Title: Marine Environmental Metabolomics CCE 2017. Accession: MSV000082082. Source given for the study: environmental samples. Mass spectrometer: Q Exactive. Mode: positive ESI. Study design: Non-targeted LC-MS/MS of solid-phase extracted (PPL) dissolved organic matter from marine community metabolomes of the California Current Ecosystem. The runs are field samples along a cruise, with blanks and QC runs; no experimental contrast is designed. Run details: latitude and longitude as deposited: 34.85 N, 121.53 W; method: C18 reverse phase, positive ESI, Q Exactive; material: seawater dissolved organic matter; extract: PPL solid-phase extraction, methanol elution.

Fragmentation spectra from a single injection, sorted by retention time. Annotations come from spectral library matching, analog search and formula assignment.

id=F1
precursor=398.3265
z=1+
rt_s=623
m=85.0286 i=999 = C4H5O2+
m=144.1024 i=28
m=339.2515 i=54
m=357.1479 i=39
m=380.3171 i=252 = C23H42NO3+ (loss of H2O)
m=398.3271 i=669 = precursor
Assignment: Level 3: CAR 16:1 | C23H43NO4 | [M+H]+. Double-bond position and branching are not determined.

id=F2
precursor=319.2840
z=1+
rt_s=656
m=85.1013 i=153 = C6H13+
m=89.0598 i=999
m=97.1016 i=35 = C7H13+
m=107.0700 i=71 = C4H11O3+
m=114.0635 i=54
m=133.0863 i=185
m=151.0967 i=378 = C6H15O4+
m=300.1718 i=36
Assignment: C18H38O4, seen as [M+H]+. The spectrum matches Triethylene Glycol Monododecyl Ether, CCCCCCCCCCCCOCCOCCOCCO (MSI level 2). Branching and double-bond position are not determined by this spectrum.

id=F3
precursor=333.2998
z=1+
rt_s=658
m=85.1014 i=469 = C6H13+
m=89.0598 i=999
m=94.9710 i=20
m=107.0705 i=36
m=129.1412 i=21
m=133.0863 i=150
m=151.0967 i=594 = C6H15O4+
m=161.0992 i=38
m=221.1213 i=95
m=268.1622 i=24
m=314.9687 i=23
Assignment: Ion formula C19H41O4+; adduct and structure open. Class: Organooxygen compounds. Confidence 1.00.

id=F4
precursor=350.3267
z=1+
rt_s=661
m=85.1014 i=203 = C6H13+
m=89.0598 i=785
m=99.1168 i=35
m=107.0704 i=72 = C4H11O3+
m=133.0860 i=165
m=151.0967 i=999 = C6H15O4+
m=333.3002 i=82 = C19H41O4+ (loss of NH3)
Assignment: Ion C19H44NO4+, likely [M+NH4]+ of C19H40O4; structure open. Class: Organooxygen compounds. Confidence 0.94.
Ranked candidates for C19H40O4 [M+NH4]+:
2-[2-(2-tridecoxyethoxy)ethoxy]ethanol, CCCCCCCCCCCCCOCCOCCOCCO: 0.50
2-[2-(2-tridecan-2-yloxyethoxy)ethoxy]ethanol, CCCCCCCCCCCC(C)OCCOCCOCCO: 0.09
something else: 0.41

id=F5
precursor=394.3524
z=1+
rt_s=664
m=85.1013 i=72 = C6H13+
m=89.0598 i=890
m=107.0701 i=106 = C4H11O3+
m=133.0860 i=521
m=151.0968 i=92 = C6H15O4+
m=177.1123 i=102
m=195.1228 i=999 = C8H19O5+
m=377.3265 i=168 = C21H45O5+ (loss of NH3)
Assignment: Ion C21H48NO5+, likely [M+NH4]+ of C21H44O5; structure open. Class: Organooxygen compounds. Confidence 0.96.
Ranked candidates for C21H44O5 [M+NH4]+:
2-[2-[2-(2-tridecoxyethoxy)ethoxy]ethoxy]ethanol, CCCCCCCCCCCCCOCCOCCOCCOCCO: 0.30
2-[2-[2-[2-(11-methyldodecoxy)ethoxy]ethoxy]ethoxy]ethanol, CC(C)CCCCCCCCCCOCCOCCOCCOCCO: 0.05
something else: 0.65

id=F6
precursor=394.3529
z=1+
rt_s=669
m=85.1015 i=163 = C6H13+
m=89.0598 i=999
m=107.0703 i=83 = C4H11O3+
m=133.0860 i=412
m=151.0965 i=78 = C6H15O4+
m=177.1122 i=106
m=195.1229 i=541 = C8H19O5+
m=271.2621 i=23
m=377.3270 i=362 = C21H45O5+ (loss of NH3)
Assignment: Ion C21H48NO5+, likely [M+NH4]+ of C21H44O5; structure open. Class: Organooxygen compounds. Confidence 0.95.
Ranked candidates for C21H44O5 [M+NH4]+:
2-[2-[2-(2-tridecoxyethoxy)ethoxy]ethoxy]ethanol, CCCCCCCCCCCCCOCCOCCOCCOCCO: 0.13
2-[2-[2-(2-tridecan-7-yloxyethoxy)ethoxy]ethoxy]ethanol, CCCCCCC(CCCCCC)OCCOCCOCCOCCO: 0.06
CCCCCCCCCCCC(C)OCCOCCOCCOCCO (in silico): 0.04
something else: 0.77
